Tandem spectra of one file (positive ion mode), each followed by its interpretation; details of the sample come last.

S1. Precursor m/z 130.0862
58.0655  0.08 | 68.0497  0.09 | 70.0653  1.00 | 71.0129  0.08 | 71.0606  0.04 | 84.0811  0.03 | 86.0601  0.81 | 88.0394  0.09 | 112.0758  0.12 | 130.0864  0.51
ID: Likely formula C6H11NO2 ([M+H]+, ion C6H12NO2+). Eluted at 521 s. CE 53.
Peaks: m/z 130.0864 precursor; m/z 112.0758 C6H10NO+ (loss of H2O); m/z 88.0394 C3H6NO2+ (loss of C3H6); m/z 86.0601 C4H8NO+ (loss of C2H4O); m/z 71.0129 C3H3O2+ (loss of C3H9N); m/z 70.0653 C4H8N+ (loss of C2H4O2); m/z 68.0497 C4H6N+ (loss of C2H6O2); m/z 58.0655 C3H8N+ (loss of C3H4O2)

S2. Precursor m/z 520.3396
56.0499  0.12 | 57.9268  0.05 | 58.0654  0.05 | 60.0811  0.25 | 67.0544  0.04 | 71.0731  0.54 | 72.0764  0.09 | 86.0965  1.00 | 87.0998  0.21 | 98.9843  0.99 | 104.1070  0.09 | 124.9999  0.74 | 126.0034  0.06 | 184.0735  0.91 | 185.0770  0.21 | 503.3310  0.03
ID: [M+H]+ of LPC 18:2, C26H50NO7P (rule-based lipid annotation). The chain is known only by its carbons and double bonds. Eluted at 537 s. CE 53.
Peaks: m/z 184.0735 C5H15NO4P+; m/z 124.9999 C2H6O4P+; m/z 104.1070 C5H14NO+; m/z 98.9843 H4O4P+; m/z 86.0965 C5H12N+; m/z 67.0544 C5H7+; m/z 60.0811 C3H10N+; m/z 58.0654 C3H8N+; m/z 56.0499 C3H6N+

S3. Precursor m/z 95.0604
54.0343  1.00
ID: Composition C5H7N2+; not identified further. Eluted at 534 s. CE 53.
Peaks: m/z 54.0343 C3H4N+ (loss of C2H3N)

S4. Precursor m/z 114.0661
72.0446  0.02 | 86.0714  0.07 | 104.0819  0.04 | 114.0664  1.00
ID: Composition C4H8N3O+; not identified further. Possibly formed in the source. Eluted at 514 s. CE 53.
Peaks: m/z 114.0664 precursor; m/z 86.0714 C3H8N3+ (loss of CO); m/z 72.0446 C3H6NO+ (loss of CH2N2)

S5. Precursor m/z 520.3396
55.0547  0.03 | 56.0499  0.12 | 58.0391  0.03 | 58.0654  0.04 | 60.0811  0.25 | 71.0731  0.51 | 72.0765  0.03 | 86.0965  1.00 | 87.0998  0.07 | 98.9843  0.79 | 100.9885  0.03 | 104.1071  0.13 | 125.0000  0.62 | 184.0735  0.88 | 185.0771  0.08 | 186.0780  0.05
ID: lysophosphatidylcholine; LPC 18:2; C26H50NO7P; [M+H]+. Double-bond position and branching are not determined. Eluted at 537 s. CE 53.
Peaks: m/z 184.0735 C5H15NO4P+; m/z 125.0000 C2H6O4P+; m/z 104.1071 C5H14NO+; m/z 98.9843 H4O4P+; m/z 86.0965 C5H12N+; m/z 60.0811 C3H10N+; m/z 58.0654 C3H8N+; m/z 56.0499 C3H6N+

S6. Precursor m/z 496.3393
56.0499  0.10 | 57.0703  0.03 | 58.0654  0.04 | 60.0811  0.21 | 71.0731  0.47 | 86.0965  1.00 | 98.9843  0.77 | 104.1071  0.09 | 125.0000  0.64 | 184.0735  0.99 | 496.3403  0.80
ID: Level 3: LPC 16:0 | C24H50NO7P | [M+H]+. The spectrum gives chain length, not branching or attachment site. Eluted at 537 s. CE 53.
Peaks: m/z 496.3403 precursor; m/z 184.0735 C5H15NO4P+; m/z 125.0000 C2H6O4P+; m/z 104.1071 C5H14NO+; m/z 98.9843 H4O4P+; m/z 86.0965 C5H12N+; m/z 60.0811 C3H10N+; m/z 58.0654 C3H8N+; m/z 56.0499 C3H6N+

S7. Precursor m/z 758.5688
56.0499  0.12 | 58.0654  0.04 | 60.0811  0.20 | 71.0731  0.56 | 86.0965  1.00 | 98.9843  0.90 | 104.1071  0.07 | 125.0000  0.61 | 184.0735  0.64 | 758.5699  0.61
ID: phosphatidylcholine; PC 34:2; C42H80NO8P; [M+H]+. Eluted at 512 s. CE 53.
Peaks: m/z 758.5699 precursor; m/z 184.0735 C5H15NO4P+; m/z 125.0000 C2H6O4P+; m/z 104.1071 C5H14NO+; m/z 98.9843 H4O4P+; m/z 86.0965 C5H12N+; m/z 60.0811 C3H10N+; m/z 58.0654 C3H8N+; m/z 56.0499 C3H6N+

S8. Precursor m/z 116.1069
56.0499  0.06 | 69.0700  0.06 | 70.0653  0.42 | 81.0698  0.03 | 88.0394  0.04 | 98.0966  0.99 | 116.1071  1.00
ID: Composition C6H14NO+; not identified further. Eluted at 537 s. CE 53.
Peaks: m/z 116.1071 precursor; m/z 98.0966 C6H12N+ (loss of H2O); m/z 70.0653 C4H8N+ (loss of C2H6O); m/z 69.0700 C5H9+ (loss of CH5NO); m/z 56.0499 C3H6N+ (loss of C3H8O)

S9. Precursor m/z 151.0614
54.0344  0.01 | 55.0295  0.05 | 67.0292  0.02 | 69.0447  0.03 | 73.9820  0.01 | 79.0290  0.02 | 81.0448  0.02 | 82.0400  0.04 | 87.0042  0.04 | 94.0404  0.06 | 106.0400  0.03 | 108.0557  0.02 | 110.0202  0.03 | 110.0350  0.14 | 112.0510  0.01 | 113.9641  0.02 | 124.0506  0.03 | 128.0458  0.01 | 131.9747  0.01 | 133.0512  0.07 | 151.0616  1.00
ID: Composition C6H7N4O+; not identified further. Likely class: Imidazopyrimidines. Eluted at 521 s. CE 53.
Peaks: m/z 151.0616 precursor; m/z 133.0512 C6H5N4+ (loss of H2O); m/z 124.0506 C5H6N3O+ (loss of HCN); m/z 112.0510 C4H6N3O+ (loss of C2HN); m/z 110.0350 C4H4N3O+ (loss of C2H3N); m/z 108.0557 C5H6N3+ (loss of HNCO); m/z 106.0400 C5H4N3+ (loss of CH3NO); m/z 94.0404 C4H4N3+ (loss of C2H3NO); m/z 82.0400 C3H4N3+ (loss of C3H3NO); m/z 81.0448 C4H5N2+ (loss of C2H2N2O); m/z 79.0290 C4H3N2+ (loss of C2H4N2O); m/z 69.0447 C3H5N2+ (loss of C3H2N2O); m/z 67.0292 C3H3N2+ (loss of C3H4N2O); m/z 55.0295 C2H3N2+ (loss of C4H4N2O); m/z 54.0344 C3H4N+ (loss of C3H3N3O)

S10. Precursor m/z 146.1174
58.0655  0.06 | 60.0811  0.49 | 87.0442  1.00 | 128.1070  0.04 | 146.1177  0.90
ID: Composition C7H16NO2+; not identified further. Eluted at 521 s. CE 53.
Peaks: m/z 146.1177 precursor; m/z 128.1070 C7H14NO+ (loss of H2O); m/z 87.0442 C4H7O2+ (loss of C3H9N); m/z 60.0811 C3H10N+ (loss of C4H6O2); m/z 58.0655 C3H8N+ (loss of C4H8O2)

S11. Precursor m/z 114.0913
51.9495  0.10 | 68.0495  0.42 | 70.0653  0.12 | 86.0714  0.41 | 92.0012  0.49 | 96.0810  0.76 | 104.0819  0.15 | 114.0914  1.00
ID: Composition C6H12NO+; not identified further. Eluted at 540 s. CE 53.
Peaks: m/z 114.0914 precursor; m/z 96.0810 C6H10N+ (loss of H2O); m/z 70.0653 C4H8N+ (loss of C2H4O); m/z 68.0495 C4H6N+ (loss of C2H6O)

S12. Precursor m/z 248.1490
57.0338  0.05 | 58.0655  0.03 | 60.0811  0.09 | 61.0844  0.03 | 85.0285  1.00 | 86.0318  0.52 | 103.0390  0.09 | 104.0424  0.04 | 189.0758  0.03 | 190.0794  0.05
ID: [M+H]+ of CAR 4:0;O, C11H21NO5 (rule-based lipid annotation). Eluted at 537 s. CE 53.
Peaks: m/z 103.0390 C4H7O3+ (loss of C7H15NO2); m/z 85.0285 C4H5O2+ (loss of C7H17NO3); m/z 60.0811 C3H10N+ (loss of C8H12O5); m/z 57.0338 C3H5O+ (loss of C8H17NO4)

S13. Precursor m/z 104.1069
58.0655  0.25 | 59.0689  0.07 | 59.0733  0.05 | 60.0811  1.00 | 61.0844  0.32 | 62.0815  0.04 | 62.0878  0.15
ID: C5H14NO, seen as [M]+; assigned to Choline, C[N+](C)(C)CCO. Likely class: Organonitrogen compounds. Eluted at 515 s. CE 53.
Peaks: m/z 60.0811 C3H10N+ protonated trimethylamine; m/z 58.0655 C3H8N+ dimethyliminium
Possible structures for C5H14NO [M]+ (probability): 94% Choline, C[N+](C)(C)CCO; 6% something else

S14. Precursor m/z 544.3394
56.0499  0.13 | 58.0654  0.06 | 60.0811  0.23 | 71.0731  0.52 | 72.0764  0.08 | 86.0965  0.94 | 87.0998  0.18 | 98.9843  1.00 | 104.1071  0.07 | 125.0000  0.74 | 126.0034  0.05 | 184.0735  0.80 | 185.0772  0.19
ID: LPC 20:4, C28H50NO7P, [M+H]+; lysophosphatidylcholine by its class-specific fragments. Double-bond position and branching are not determined. Eluted at 531 s. CE 53.
Peaks: m/z 184.0735 C5H15NO4P+; m/z 125.0000 C2H6O4P+; m/z 104.1071 C5H14NO+; m/z 98.9843 H4O4P+; m/z 86.0965 C5H12N+; m/z 60.0811 C3H10N+; m/z 58.0654 C3H8N+; m/z 56.0499 C3H6N+

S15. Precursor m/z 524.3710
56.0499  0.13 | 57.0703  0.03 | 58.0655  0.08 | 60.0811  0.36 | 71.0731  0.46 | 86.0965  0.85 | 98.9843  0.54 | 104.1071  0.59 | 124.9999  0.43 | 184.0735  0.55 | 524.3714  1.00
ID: Fragments are those of a lysophosphatidylcholine. Mass fits LPC 18:0, C26H54NO7P, as [M+H]+. The spectrum gives chain length, not branching or attachment site. Eluted at 537 s. CE 53.
Peaks: m/z 524.3714 precursor; m/z 184.0735 C5H15NO4P+; m/z 124.9999 C2H6O4P+; m/z 104.1071 C5H14NO+; m/z 98.9843 H4O4P+; m/z 86.0965 C5H12N+; m/z 60.0811 C3H10N+; m/z 58.0655 C3H8N+; m/z 56.0499 C3H6N+

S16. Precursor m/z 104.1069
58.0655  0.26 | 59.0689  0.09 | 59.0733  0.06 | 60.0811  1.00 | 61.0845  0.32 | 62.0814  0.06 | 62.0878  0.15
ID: C5H14NO, seen as [M]+; assigned to Choline, C[N+](C)(C)CCO. Likely class: Organonitrogen compounds. Eluted at 514 s. CE 53.
Peaks: m/z 60.0811 C3H10N+ protonated trimethylamine; m/z 58.0655 C3H8N+ dimethyliminium
Possible structures for C5H14NO [M]+ (probability): 94% Choline, C[N+](C)(C)CCO; 6% something else

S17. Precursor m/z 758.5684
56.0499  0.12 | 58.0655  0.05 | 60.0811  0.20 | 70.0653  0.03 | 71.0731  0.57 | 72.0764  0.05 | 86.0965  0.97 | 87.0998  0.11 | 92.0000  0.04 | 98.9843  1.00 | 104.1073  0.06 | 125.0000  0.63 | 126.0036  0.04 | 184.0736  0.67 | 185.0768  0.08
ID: Level 3: PC 34:2 | C42H80NO8P | [M+H]+. Only the total of carbons and double bonds is known. Eluted at 517 s. CE 53.
Peaks: m/z 184.0736 C5H15NO4P+; m/z 125.0000 C2H6O4P+; m/z 104.1073 C5H14NO+; m/z 98.9843 H4O4P+; m/z 86.0965 C5H12N+; m/z 60.0811 C3H10N+; m/z 58.0655 C3H8N+; m/z 56.0499 C3H6N+

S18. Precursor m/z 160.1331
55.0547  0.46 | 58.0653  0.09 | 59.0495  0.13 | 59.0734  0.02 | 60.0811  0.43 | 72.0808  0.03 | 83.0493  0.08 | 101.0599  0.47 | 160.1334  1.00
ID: Composition C8H18NO2+; not identified further. Eluted at 521 s. CE 53.
Peaks: m/z 160.1334 precursor; m/z 101.0599 C5H9O2+ (loss of C3H9N); m/z 83.0493 C5H7O+ (loss of C3H11NO); m/z 72.0808 C4H10N+ (loss of C4H8O2); m/z 60.0811 C3H10N+ (loss of C5H8O2); m/z 59.0495 C3H7O+ (loss of C5H11NO); m/z 58.0653 C3H8N+ (loss of C5H10O2); m/z 55.0547 C4H7+ (loss of C4H11NO2)

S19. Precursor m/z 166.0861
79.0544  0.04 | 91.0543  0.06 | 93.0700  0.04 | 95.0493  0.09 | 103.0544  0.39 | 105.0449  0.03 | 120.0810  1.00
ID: Putatively Phenylalanine (C9H11NO2, [M+H]+): O=C(O)C(N)Cc1ccccc1. Class: Organic acids and derivatives > Carboxylic acids and derivatives. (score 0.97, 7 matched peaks). Eluted at 512 s. CE 53.
Peaks: m/z 120.0810 C8H10N+ phenylalanine immonium; m/z 103.0544 C8H7+ (loss of CH5NO2); m/z 95.0493 C6H7O+ (loss of C3H5NO); m/z 93.0700 C7H9+ (piece *Cc1ccccc1); m/z 91.0543 C7H7+ benzyl/tropylium; m/z 79.0544 C6H7+ (piece *c1ccccc1)

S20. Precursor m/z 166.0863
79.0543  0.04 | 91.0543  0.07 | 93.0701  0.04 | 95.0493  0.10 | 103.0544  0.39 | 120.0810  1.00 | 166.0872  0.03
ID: Putatively Phenylalanine (C9H11NO2, [M+H]+): NC(Cc1ccccc1)C(=O)O No standard was run, so an isomer is possible. Belongs to Organic acids and derivatives > Carboxylic acids and derivatives. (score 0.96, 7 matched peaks). Eluted at 534 s. CE 53.
Peaks: m/z 166.0872 precursor; m/z 120.0810 C8H10N+ phenylalanine immonium; m/z 103.0544 C8H7+ (loss of CH5NO2); m/z 95.0493 C6H7O+ (loss of C3H5NO); m/z 93.0701 C7H9+ (piece *Cc1ccccc1); m/z 91.0543 C7H7+ benzyl/tropylium; m/z 79.0543 C6H7+ (piece *c1ccccc1)

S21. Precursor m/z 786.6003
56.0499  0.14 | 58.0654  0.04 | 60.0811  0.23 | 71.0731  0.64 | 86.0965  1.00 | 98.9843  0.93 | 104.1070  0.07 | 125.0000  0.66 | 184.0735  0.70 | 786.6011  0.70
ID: [M+H]+ of PC 36:2, C44H84NO8P (rule-based lipid annotation). Sum composition; the individual chains are not resolved. Eluted at 514 s. CE 53.
Peaks: m/z 786.6011 precursor; m/z 184.0735 C5H15NO4P+; m/z 125.0000 C2H6O4P+; m/z 104.1070 C5H14NO+; m/z 98.9843 H4O4P+; m/z 86.0965 C5H12N+; m/z 60.0811 C3H10N+; m/z 58.0654 C3H8N+; m/z 56.0499 C3H6N+

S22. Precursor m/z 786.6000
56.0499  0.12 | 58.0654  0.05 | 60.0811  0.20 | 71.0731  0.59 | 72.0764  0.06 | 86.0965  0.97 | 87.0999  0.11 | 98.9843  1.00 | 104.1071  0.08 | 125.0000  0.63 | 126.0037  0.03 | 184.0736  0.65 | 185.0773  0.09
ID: [M+H]+ of PC 36:2, C44H84NO8P (rule-based lipid annotation). Eluted at 517 s. CE 53.
Peaks: m/z 184.0736 C5H15NO4P+; m/z 125.0000 C2H6O4P+; m/z 104.1071 C5H14NO+; m/z 98.9843 H4O4P+; m/z 86.0965 C5H12N+; m/z 60.0811 C3H10N+; m/z 58.0654 C3H8N+; m/z 56.0499 C3H6N+

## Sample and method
Source: Mus musculus
MS platform: Thermo Q Exactive Orbitrap
Treatment: intracerebroventricular leptin
Time: 4 h after injection
Material: duodenum intestinal content
Dose: 3 µg per mouse
Sample: chromatography: HILIC; Merck SeQuant ZIC-HILIC (150 x 2.1 mm, 5 µm); treatment group: Leptin
Title: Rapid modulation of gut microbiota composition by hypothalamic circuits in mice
